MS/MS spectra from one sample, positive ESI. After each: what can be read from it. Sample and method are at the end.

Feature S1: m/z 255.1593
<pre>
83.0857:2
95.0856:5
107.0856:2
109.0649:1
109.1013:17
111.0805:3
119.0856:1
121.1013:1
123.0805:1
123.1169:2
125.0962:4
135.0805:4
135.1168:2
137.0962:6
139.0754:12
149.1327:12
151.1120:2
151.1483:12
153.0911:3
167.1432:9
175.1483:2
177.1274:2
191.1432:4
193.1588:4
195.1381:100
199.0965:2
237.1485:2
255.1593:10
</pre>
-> Composition C14H23O4+; not identified further. Elutes at 505 s.
Peak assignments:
95.0856 C7H11+
109.1013 C8H13+
125.0962 C8H13O+
137.0962 C9H13O+
139.0754 C8H11O2+
149.1327 C11H17+
151.1483 C11H19+
167.1432 C11H19O+ (loss of C3H4O3)
191.1432 C13H19O+ (loss of CH2O2 + H2O)
195.1381 C12H19O2+ (loss of C2H4O2)
255.1593 precursor

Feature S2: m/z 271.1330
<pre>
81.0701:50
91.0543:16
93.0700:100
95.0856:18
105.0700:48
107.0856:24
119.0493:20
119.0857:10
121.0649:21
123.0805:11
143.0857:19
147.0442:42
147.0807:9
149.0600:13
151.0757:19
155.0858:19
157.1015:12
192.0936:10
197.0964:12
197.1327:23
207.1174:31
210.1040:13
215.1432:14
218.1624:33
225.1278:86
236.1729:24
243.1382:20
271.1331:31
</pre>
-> Composition C17H19O3+; not identified further. Elutes at 521 s.
Peak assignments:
81.0701 C6H9+
91.0543 C7H7+
93.0700 C7H9+
95.0856 C7H11+
105.0700 C8H9+
107.0856 C8H11+
119.0493 C8H7O+
119.0857 C9H11+
121.0649 C8H9O+
123.0805 C8H11O+
143.0857 C11H11+
147.0442 C9H7O2+
147.0807 C10H11O+
149.0600 C9H9O2+
151.0757 C9H11O2+
155.0858 C12H11+
157.1015 C12H13+
192.0936 C15H12+•
197.0964 C14H13O+ (loss of C3H6O2)
197.1327 C15H17+ (loss of C2H2O3)
207.1174 C16H15+ (loss of CH2O2 + H2O)
210.1040 C15H14O+•
215.1432 C15H19O+ (loss of C2O2)
225.1278 C16H17O+ (loss of CH2O2)
243.1382 C16H19O2+ (loss of CO)
271.1331 precursor

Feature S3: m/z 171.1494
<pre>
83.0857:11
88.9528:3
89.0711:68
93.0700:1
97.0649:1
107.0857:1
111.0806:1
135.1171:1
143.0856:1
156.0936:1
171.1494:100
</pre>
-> C9H19N2O+; most likely C9H18N2O as [M+H]+. No structure assigned. Elutes at 506 s.
Candidates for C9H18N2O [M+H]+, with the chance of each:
2-amino-N-cyclohexylpropanamide, CC(N)C(=O)NC1CCCCC1 0.08
2-(methylamino)-N-(1-methylcyclopentyl)acetamide, CNCC(=O)NC1(C)CCCC1 0.04
1-Cyclohexyl-3-ethylurea, CCNC(=O)NC1CCCCC1 0.04
other 0.84
Peak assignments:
83.0857 C6H11+ (loss of C3H8N2O)
89.0711 C3H9N2O+ (loss of C6H10)
171.1494 precursor

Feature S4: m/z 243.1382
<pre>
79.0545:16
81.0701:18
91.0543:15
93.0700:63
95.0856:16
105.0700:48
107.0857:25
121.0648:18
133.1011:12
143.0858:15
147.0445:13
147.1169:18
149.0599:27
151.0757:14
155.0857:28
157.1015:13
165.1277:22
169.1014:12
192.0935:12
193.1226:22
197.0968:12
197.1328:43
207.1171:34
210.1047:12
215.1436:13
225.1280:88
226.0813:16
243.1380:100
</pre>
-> Composition C16H19O2+; not identified further. Elutes at 527 s.
Peak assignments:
79.0545 C6H7+
81.0701 C6H9+
91.0543 C7H7+
93.0700 C7H9+
95.0856 C7H11+
105.0700 C8H9+
107.0857 C8H11+
121.0648 C8H9O+
133.1011 C10H13+
143.0858 C11H11+
147.0445 C9H7O2+ (loss of C7H12)
147.1169 C11H15+ (loss of C5H4O2)
149.0599 C9H9O2+ (loss of C7H10)
151.0757 C9H11O2+ (loss of C7H8)
155.0857 C12H11+ (loss of C4H8O2)
157.1015 C12H13+ (loss of C4H6O2)
169.1014 C13H13+ (loss of C3H6O2)
192.0935 C15H12+•
193.1226 C12H17O2+ (loss of C4H2)
197.0968 C14H13O+ (loss of C2H6O)
197.1328 C15H17+ (loss of CH2O2)
207.1171 C16H15+ (loss of 2 H2O)
210.1047 C15H14O+•
215.1436 C15H19O+ (loss of CO)
225.1280 C16H17O+ (loss of H2O)
243.1380 precursor

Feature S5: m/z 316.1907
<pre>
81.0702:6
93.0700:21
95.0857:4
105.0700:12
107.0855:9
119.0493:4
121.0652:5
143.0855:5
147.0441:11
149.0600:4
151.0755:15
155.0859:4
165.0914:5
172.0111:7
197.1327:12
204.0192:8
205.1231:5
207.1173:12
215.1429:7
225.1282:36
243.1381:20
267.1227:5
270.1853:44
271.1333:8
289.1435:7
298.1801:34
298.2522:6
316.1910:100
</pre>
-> Composition C19H26NO3+; not identified further. Elutes at 512 s.
Peak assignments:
81.0702 C6H9+
93.0700 C7H9+
95.0857 C7H11+
105.0700 C8H9+
107.0855 C8H11+
119.0493 C8H7O+
121.0652 C8H9O+
143.0855 C11H11+
147.0441 C9H7O2+
149.0600 C9H9O2+
151.0755 C9H11O2+
155.0859 C12H11+
165.0914 C10H13O2+
197.1327 C15H17+
205.1231 C13H17O2+
207.1173 C16H15+
215.1429 C15H19O+
225.1282 C16H17O+ (loss of C3H9NO2)
243.1381 C16H19O2+ (loss of C3H7NO)
270.1853 C18H24NO+ (loss of CH2O2)
271.1333 C17H19O3+ (loss of C2H7N)
298.1801 C19H24NO2+ (loss of H2O)
316.1910 precursor

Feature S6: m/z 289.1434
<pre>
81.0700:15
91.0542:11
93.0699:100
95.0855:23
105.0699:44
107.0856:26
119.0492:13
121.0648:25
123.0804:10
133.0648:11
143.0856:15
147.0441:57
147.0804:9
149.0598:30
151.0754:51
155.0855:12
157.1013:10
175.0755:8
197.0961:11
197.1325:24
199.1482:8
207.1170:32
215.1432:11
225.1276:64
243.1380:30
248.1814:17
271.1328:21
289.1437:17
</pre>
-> Composition C17H21O4+; not identified further. Elutes at 506 s.
Peak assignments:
81.0700 C6H9+
91.0542 C7H7+
93.0699 C7H9+
95.0855 C7H11+
105.0699 C8H9+
107.0856 C8H11+
119.0492 C8H7O+
121.0648 C8H9O+
123.0804 C8H11O+
133.0648 C9H9O+
143.0856 C11H11+
147.0441 C9H7O2+
147.0804 C10H11O+
149.0598 C9H9O2+
151.0754 C9H11O2+
155.0855 C12H11+
157.1013 C12H13+
175.0755 C11H11O2+
197.0961 C14H13O+ (loss of C3H8O3)
197.1325 C15H17+ (loss of C2H4O4)
199.1482 C15H19+ (loss of C2H2O4)
207.1170 C16H15+ (loss of CH6O4)
215.1432 C15H19O+ (loss of C2H2O3)
225.1276 C16H17O+ (loss of CH2O2 + H2O)
243.1380 C16H19O2+ (loss of CH2O2)
271.1328 C17H19O3+ (loss of H2O)
289.1437 precursor

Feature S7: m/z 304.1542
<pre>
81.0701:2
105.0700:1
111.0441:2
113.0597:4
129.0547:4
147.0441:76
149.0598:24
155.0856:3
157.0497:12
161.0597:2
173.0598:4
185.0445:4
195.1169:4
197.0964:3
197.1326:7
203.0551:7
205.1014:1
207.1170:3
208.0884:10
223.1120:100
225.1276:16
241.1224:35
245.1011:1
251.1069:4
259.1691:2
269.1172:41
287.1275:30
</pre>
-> C17H22NO4+; most likely C17H18O4 as [M+NH4]+. No structure assigned. Elutes at 525 s.
Peak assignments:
113.0597 C6H9O2+
147.0441 C9H7O2+
149.0598 C9H9O2+
157.0497 C7H9O4+
173.0598 C11H9O2+
195.1169 C15H15+
197.1326 C15H17+
223.1120 C16H15O+ (loss of CH7NO3)
225.1276 C16H17O+ (loss of CH5NO3)
241.1224 C16H17O2+ (loss of CH5NO2)
251.1069 C17H15O2+ (loss of 2 H2O + NH3)
269.1172 C17H17O3+ (loss of H2O + NH3)
287.1275 C17H19O4+ (loss of NH3)

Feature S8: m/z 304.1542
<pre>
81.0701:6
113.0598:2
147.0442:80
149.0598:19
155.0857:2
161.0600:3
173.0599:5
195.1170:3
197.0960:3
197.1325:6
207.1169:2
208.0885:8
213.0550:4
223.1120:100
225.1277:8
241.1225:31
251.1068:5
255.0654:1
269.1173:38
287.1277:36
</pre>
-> C17H22NO4+; most likely C17H18O4 as [M+NH4]+. No structure assigned. Elutes at 531 s.
Peak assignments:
81.0701 C6H9+
147.0442 C9H7O2+
149.0598 C9H9O2+
173.0599 C11H9O2+
197.1325 C15H17+
223.1120 C16H15O+ (loss of CH7NO3)
225.1277 C16H17O+ (loss of CH5NO3)
241.1225 C16H17O2+ (loss of CH5NO2)
251.1068 C17H15O2+ (loss of 2 H2O + NH3)
269.1173 C17H17O3+ (loss of H2O + NH3)
287.1277 C17H19O4+ (loss of NH3)

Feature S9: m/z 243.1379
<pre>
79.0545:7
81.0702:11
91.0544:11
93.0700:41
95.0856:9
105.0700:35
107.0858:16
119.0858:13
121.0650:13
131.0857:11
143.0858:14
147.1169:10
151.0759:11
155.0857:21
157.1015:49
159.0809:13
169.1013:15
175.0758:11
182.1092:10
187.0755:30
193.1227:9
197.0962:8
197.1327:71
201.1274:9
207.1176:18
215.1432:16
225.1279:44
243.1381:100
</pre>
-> Composition C16H19O2+; not identified further. Elutes at 510 s.
Peak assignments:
79.0545 C6H7+
81.0702 C6H9+
91.0544 C7H7+
93.0700 C7H9+
95.0856 C7H11+
105.0700 C8H9+
107.0858 C8H11+
119.0858 C9H11+
121.0650 C8H9O+
131.0857 C10H11+
143.0858 C11H11+
147.1169 C11H15+ (loss of C5H4O2)
151.0759 C9H11O2+ (loss of C7H8)
155.0857 C12H11+ (loss of C4H8O2)
157.1015 C12H13+ (loss of C4H6O2)
159.0809 C11H11O+ (loss of C5H8O)
169.1013 C13H13+ (loss of C3H6O2)
175.0758 C11H11O2+ (loss of C5H8)
182.1092 C14H14+•
187.0755 C12H11O2+ (loss of C4H8)
193.1227 C12H17O2+ (loss of C4H2)
197.0962 C14H13O+ (loss of C2H6O)
197.1327 C15H17+ (loss of CH2O2)
201.1274 C14H17O+ (loss of C2H2O)
207.1176 C16H15+ (loss of 2 H2O)
215.1432 C15H19O+ (loss of CO)
225.1279 C16H17O+ (loss of H2O)
243.1381 precursor

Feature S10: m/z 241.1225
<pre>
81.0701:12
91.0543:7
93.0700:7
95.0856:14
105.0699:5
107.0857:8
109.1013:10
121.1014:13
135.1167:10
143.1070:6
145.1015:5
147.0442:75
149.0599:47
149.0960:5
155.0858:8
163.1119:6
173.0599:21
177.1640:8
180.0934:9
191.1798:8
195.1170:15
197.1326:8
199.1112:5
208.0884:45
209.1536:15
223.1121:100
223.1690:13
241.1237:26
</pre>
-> Composition C16H17O2+; not identified further. Elutes at 530 s.
Peak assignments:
81.0701 C6H9+
91.0543 C7H7+
93.0700 C7H9+
95.0856 C7H11+
105.0699 C8H9+
107.0857 C8H11+
109.1013 C8H13+
121.1014 C9H13+
145.1015 C11H13+ (loss of C5H4O2)
147.0442 C9H7O2+ (loss of C7H10)
149.0599 C9H9O2+ (loss of C7H8)
149.0960 C10H13O+ (loss of C6H4O)
155.0858 C12H11+ (loss of C4H6O2)
173.0599 C11H9O2+ (loss of C5H8)
195.1170 C15H15+ (loss of CH2O2)
197.1326 C15H17+ (loss of CO2)
199.1112 C14H15O+ (loss of C2H2O)
208.0884 C15H12O+•
223.1121 C16H15O+ (loss of H2O)
241.1237 precursor

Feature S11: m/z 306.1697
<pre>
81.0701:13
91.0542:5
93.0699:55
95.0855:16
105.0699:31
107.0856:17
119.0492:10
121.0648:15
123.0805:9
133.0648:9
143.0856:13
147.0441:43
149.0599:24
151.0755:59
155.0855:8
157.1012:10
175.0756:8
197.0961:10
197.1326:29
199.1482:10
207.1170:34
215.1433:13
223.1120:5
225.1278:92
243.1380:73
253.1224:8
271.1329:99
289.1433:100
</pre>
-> C17H24NO4+; most likely C17H20O4 as [M+NH4]+. No structure assigned. Elutes at 507 s.
Peak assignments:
81.0701 C6H9+
91.0542 C7H7+
93.0699 C7H9+
95.0855 C7H11+
105.0699 C8H9+
107.0856 C8H11+
119.0492 C8H7O+
121.0648 C8H9O+
123.0805 C8H11O+
133.0648 C9H9O+
143.0856 C11H11+
147.0441 C9H7O2+
149.0599 C9H9O2+
151.0755 C9H11O2+
155.0855 C12H11+
157.1012 C12H13+
175.0756 C11H11O2+
197.0961 C14H13O+
197.1326 C15H17+
199.1482 C15H19+
207.1170 C16H15+ (loss of CH9NO4)
215.1433 C15H19O+ (loss of C2H5NO3)
223.1120 C16H15O+ (loss of CH9NO3)
225.1278 C16H17O+ (loss of CH7NO3)
243.1380 C16H19O2+ (loss of CH5NO2)
253.1224 C17H17O2+ (loss of 2 H2O + NH3)
271.1329 C17H19O3+ (loss of H2O + NH3)
289.1433 C17H21O4+ (loss of NH3)

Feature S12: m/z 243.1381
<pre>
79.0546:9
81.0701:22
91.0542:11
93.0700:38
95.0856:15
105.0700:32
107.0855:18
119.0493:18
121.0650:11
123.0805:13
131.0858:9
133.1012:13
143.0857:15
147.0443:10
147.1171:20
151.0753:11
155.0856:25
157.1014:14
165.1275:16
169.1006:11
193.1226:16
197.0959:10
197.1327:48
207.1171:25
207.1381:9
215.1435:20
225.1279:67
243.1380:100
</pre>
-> Composition C16H19O2+; not identified further. Elutes at 521 s.
Peak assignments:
79.0546 C6H7+
81.0701 C6H9+
91.0542 C7H7+
93.0700 C7H9+
95.0856 C7H11+
105.0700 C8H9+
107.0855 C8H11+
119.0493 C8H7O+
121.0650 C8H9O+
123.0805 C8H11O+
131.0858 C10H11+
133.1012 C10H13+
143.0857 C11H11+
147.0443 C9H7O2+ (loss of C7H12)
147.1171 C11H15+ (loss of C5H4O2)
151.0753 C9H11O2+ (loss of C7H8)
155.0856 C12H11+ (loss of C4H8O2)
157.1014 C12H13+ (loss of C4H6O2)
169.1006 C13H13+ (loss of C3H6O2)
193.1226 C12H17O2+ (loss of C4H2)
197.0959 C14H13O+ (loss of C2H6O)
197.1327 C15H17+ (loss of CH2O2)
207.1171 C16H15+ (loss of 2 H2O)
215.1435 C15H19O+ (loss of CO)
225.1279 C16H17O+ (loss of H2O)
243.1380 precursor

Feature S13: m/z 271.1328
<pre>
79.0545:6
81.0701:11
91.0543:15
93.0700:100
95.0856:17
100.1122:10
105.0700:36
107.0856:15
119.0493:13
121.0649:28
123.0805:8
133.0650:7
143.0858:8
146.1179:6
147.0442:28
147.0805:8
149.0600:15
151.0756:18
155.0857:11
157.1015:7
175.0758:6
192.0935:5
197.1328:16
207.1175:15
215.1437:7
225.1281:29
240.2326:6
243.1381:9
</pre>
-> Composition C17H19O3+; not identified further. Elutes at 514 s.
Peak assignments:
79.0545 C6H7+
81.0701 C6H9+
91.0543 C7H7+
93.0700 C7H9+
95.0856 C7H11+
105.0700 C8H9+
107.0856 C8H11+
119.0493 C8H7O+
121.0649 C8H9O+
123.0805 C8H11O+
133.0650 C9H9O+
143.0858 C11H11+
147.0442 C9H7O2+
147.0805 C10H11O+
149.0600 C9H9O2+
151.0756 C9H11O2+
155.0857 C12H11+
157.1015 C12H13+
175.0758 C11H11O2+ (loss of C6H8O)
197.1328 C15H17+ (loss of C2H2O3)
207.1175 C16H15+ (loss of CH2O2 + H2O)
215.1437 C15H19O+ (loss of C2O2)
225.1281 C16H17O+ (loss of CH2O2)
243.1381 C16H19O2+ (loss of CO)

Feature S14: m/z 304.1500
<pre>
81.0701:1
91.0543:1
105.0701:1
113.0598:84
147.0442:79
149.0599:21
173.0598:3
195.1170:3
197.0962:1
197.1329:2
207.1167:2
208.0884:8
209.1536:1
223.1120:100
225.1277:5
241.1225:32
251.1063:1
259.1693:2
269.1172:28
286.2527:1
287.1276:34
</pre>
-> Unassigned. Elutes at 520 s.

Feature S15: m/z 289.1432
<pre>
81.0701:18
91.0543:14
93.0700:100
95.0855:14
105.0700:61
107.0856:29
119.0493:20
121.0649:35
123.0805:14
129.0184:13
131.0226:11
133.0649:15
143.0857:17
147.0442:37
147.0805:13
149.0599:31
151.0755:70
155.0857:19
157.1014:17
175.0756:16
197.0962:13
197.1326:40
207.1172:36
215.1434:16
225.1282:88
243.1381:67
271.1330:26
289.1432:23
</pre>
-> Composition C17H21O4+; not identified further. Elutes at 512 s.
Peak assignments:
81.0701 C6H9+
91.0543 C7H7+
93.0700 C7H9+
95.0855 C7H11+
105.0700 C8H9+
107.0856 C8H11+
119.0493 C8H7O+
121.0649 C8H9O+
123.0805 C8H11O+
129.0184 C5H5O4+
133.0649 C9H9O+
143.0857 C11H11+
147.0442 C9H7O2+
147.0805 C10H11O+
149.0599 C9H9O2+
151.0755 C9H11O2+
155.0857 C12H11+
157.1014 C12H13+
175.0756 C11H11O2+
197.0962 C14H13O+ (loss of C3H8O3)
197.1326 C15H17+ (loss of C2H4O4)
207.1172 C16H15+ (loss of CH6O4)
215.1434 C15H19O+ (loss of C2H2O3)
225.1282 C16H17O+ (loss of CH2O2 + H2O)
243.1381 C16H19O2+ (loss of CH2O2)
271.1330 C17H19O3+ (loss of H2O)
289.1432 precursor

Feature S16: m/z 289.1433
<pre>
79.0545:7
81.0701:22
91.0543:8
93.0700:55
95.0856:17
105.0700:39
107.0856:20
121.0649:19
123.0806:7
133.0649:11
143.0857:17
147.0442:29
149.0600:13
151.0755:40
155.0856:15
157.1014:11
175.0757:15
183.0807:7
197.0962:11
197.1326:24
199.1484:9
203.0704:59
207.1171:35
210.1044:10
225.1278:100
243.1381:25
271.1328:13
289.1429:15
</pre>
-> Composition C17H21O4+; not identified further. Elutes at 530 s.
Peak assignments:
79.0545 C6H7+
81.0701 C6H9+
91.0543 C7H7+
93.0700 C7H9+
95.0856 C7H11+
105.0700 C8H9+
107.0856 C8H11+
121.0649 C8H9O+
123.0806 C8H11O+
133.0649 C9H9O+
143.0857 C11H11+
147.0442 C9H7O2+
149.0600 C9H9O2+
151.0755 C9H11O2+
155.0856 C12H11+
157.1014 C12H13+
175.0757 C11H11O2+
183.0807 C13H11O+
197.0962 C14H13O+ (loss of C3H8O3)
197.1326 C15H17+ (loss of C2H4O4)
199.1484 C15H19+ (loss of C2H2O4)
203.0704 C12H11O3+ (loss of C5H10O)
207.1171 C16H15+ (loss of CH6O4)
225.1278 C16H17O+ (loss of CH2O2 + H2O)
243.1381 C16H19O2+ (loss of CH2O2)
271.1328 C17H19O3+ (loss of H2O)
289.1429 precursor

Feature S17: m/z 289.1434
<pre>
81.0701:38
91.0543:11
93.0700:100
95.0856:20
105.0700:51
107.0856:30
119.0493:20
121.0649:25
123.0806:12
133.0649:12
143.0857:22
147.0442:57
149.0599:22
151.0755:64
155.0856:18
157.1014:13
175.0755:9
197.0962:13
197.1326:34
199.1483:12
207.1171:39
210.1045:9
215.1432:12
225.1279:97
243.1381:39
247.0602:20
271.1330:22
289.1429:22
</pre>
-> C17H21O4+; most likely C17H20O4 as [M+H]+. No structure assigned. Elutes at 517 s.
Peak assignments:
81.0701 C6H9+
91.0543 C7H7+
93.0700 C7H9+
95.0856 C7H11+
105.0700 C8H9+
107.0856 C8H11+
119.0493 C8H7O+
121.0649 C8H9O+
123.0806 C8H11O+
133.0649 C9H9O+
143.0857 C11H11+
147.0442 C9H7O2+
149.0599 C9H9O2+
151.0755 C9H11O2+
155.0856 C12H11+
157.1014 C12H13+
175.0755 C11H11O2+
197.0962 C14H13O+ (loss of C3H8O3)
197.1326 C15H17+ (loss of C2H4O4)
199.1483 C15H19+ (loss of C2H2O4)
207.1171 C16H15+ (loss of CH6O4)
215.1432 C15H19O+ (loss of C2H2O3)
225.1279 C16H17O+ (loss of CH2O2 + H2O)
243.1381 C16H19O2+ (loss of CH2O2)
271.1330 C17H19O3+ (loss of H2O)
289.1429 precursor

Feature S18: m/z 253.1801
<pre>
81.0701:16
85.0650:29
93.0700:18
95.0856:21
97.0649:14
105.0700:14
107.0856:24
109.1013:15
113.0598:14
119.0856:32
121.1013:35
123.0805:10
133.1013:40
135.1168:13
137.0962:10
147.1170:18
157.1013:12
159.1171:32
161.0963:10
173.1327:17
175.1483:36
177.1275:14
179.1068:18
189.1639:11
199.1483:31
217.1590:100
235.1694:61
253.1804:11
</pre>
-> C15H25O3+; most likely C15H24O3 as [M+H]+. No structure assigned. Elutes at 527 s.
Peak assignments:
81.0701 C6H9+
85.0650 C5H9O+
93.0700 C7H9+
95.0856 C7H11+
97.0649 C6H9O+
105.0700 C8H9+
107.0856 C8H11+
109.1013 C8H13+
113.0598 C6H9O2+
119.0856 C9H11+
121.1013 C9H13+
123.0805 C8H11O+
133.1013 C10H13+
135.1168 C10H15+
137.0962 C9H13O+
147.1170 C11H15+
157.1013 C12H13+ (loss of C3H12O3)
159.1171 C12H15+ (loss of C3H10O3)
173.1327 C13H17+ (loss of C2H8O3)
175.1483 C13H19+ (loss of C2H6O3)
177.1275 C12H17O+ (loss of C3H8O2)
179.1068 C11H15O2+ (loss of C4H10O)
189.1639 C14H21+ (loss of CH2O2 + H2O)
199.1483 C15H19+ (loss of 3 H2O)
217.1590 C15H21O+ (loss of 2 H2O)
235.1694 C15H23O2+ (loss of H2O)
253.1804 precursor

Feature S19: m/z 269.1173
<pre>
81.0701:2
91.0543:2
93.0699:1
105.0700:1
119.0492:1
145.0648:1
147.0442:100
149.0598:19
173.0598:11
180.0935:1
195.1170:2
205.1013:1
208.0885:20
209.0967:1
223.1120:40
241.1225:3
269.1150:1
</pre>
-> Composition C17H17O3+; not identified further. Elutes at 529 s.
Peak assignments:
147.0442 C9H7O2+
149.0598 C9H9O2+
173.0598 C11H9O2+ (loss of C6H8O)
208.0885 C15H12O+•
223.1120 C16H15O+ (loss of CH2O2)
269.1150 precursor

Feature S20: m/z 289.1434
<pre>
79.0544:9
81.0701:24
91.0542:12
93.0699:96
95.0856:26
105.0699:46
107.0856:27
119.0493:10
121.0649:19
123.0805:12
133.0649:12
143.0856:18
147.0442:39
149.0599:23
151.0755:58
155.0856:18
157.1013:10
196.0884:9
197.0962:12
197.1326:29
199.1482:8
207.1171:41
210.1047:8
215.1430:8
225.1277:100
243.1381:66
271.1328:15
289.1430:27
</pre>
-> Composition C17H21O4+; not identified further. Elutes at 523 s.
Peak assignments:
79.0544 C6H7+
81.0701 C6H9+
91.0542 C7H7+
93.0699 C7H9+
95.0856 C7H11+
105.0699 C8H9+
107.0856 C8H11+
119.0493 C8H7O+
121.0649 C8H9O+
123.0805 C8H11O+
133.0649 C9H9O+
143.0856 C11H11+
147.0442 C9H7O2+
149.0599 C9H9O2+
151.0755 C9H11O2+
155.0856 C12H11+
157.1013 C12H13+
197.0962 C14H13O+ (loss of C3H8O3)
197.1326 C15H17+ (loss of C2H4O4)
199.1482 C15H19+ (loss of C2H2O4)
207.1171 C16H15+ (loss of CH6O4)
215.1430 C15H19O+ (loss of C2H2O3)
225.1277 C16H17O+ (loss of CH2O2 + H2O)
243.1381 C16H19O2+ (loss of CH2O2)
271.1328 C17H19O3+ (loss of H2O)
289.1430 precursor

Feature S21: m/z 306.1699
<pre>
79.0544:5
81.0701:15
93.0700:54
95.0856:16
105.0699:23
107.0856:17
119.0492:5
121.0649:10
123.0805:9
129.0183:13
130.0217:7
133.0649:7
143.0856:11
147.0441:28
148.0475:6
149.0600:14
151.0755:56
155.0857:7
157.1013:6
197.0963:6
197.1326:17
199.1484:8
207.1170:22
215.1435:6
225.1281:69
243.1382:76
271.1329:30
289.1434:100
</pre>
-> C17H24NO4+; most likely C17H20O4 as [M+NH4]+. No structure assigned. Elutes at 523 s.
Peak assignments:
79.0544 C6H7+
81.0701 C6H9+
93.0700 C7H9+
95.0856 C7H11+
105.0699 C8H9+
107.0856 C8H11+
119.0492 C8H7O+
121.0649 C8H9O+
123.0805 C8H11O+
129.0183 C5H5O4+
133.0649 C9H9O+
143.0856 C11H11+
147.0441 C9H7O2+
149.0600 C9H9O2+
151.0755 C9H11O2+
155.0857 C12H11+
157.1013 C12H13+
197.0963 C14H13O+
197.1326 C15H17+
199.1484 C15H19+
207.1170 C16H15+ (loss of CH9NO4)
215.1435 C15H19O+ (loss of C2H5NO3)
225.1281 C16H17O+ (loss of CH7NO3)
243.1382 C16H19O2+ (loss of CH5NO2)
271.1329 C17H19O3+ (loss of H2O + NH3)
289.1434 C17H21O4+ (loss of NH3)

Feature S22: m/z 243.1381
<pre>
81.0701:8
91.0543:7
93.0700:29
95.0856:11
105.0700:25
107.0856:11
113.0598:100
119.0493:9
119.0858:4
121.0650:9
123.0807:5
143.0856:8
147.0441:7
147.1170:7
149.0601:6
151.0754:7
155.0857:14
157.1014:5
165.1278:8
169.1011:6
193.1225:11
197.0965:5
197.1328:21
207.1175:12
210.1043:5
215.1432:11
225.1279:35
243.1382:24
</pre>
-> Composition C16H19O2+; not identified further. Elutes at 504 s.
Peak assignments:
81.0701 C6H9+
91.0543 C7H7+
93.0700 C7H9+
95.0856 C7H11+
105.0700 C8H9+
107.0856 C8H11+
113.0598 C6H9O2+
119.0493 C8H7O+
119.0858 C9H11+
121.0650 C8H9O+
123.0807 C8H11O+
143.0856 C11H11+
147.0441 C9H7O2+ (loss of C7H12)
147.1170 C11H15+ (loss of C5H4O2)
149.0601 C9H9O2+ (loss of C7H10)
151.0754 C9H11O2+ (loss of C7H8)
155.0857 C12H11+ (loss of C4H8O2)
157.1014 C12H13+ (loss of C4H6O2)
169.1011 C13H13+ (loss of C3H6O2)
193.1225 C12H17O2+ (loss of C4H2)
197.0965 C14H13O+ (loss of C2H6O)
197.1328 C15H17+ (loss of CH2O2)
207.1175 C16H15+ (loss of 2 H2O)
215.1432 C15H19O+ (loss of CO)
225.1279 C16H17O+ (loss of H2O)
243.1382 precursor

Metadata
Source given for the study: environmental samples
MS platform: Q Exactive
Setting: coral reef, Moorea
Extract: solid-phase extraction (PPL)
Material: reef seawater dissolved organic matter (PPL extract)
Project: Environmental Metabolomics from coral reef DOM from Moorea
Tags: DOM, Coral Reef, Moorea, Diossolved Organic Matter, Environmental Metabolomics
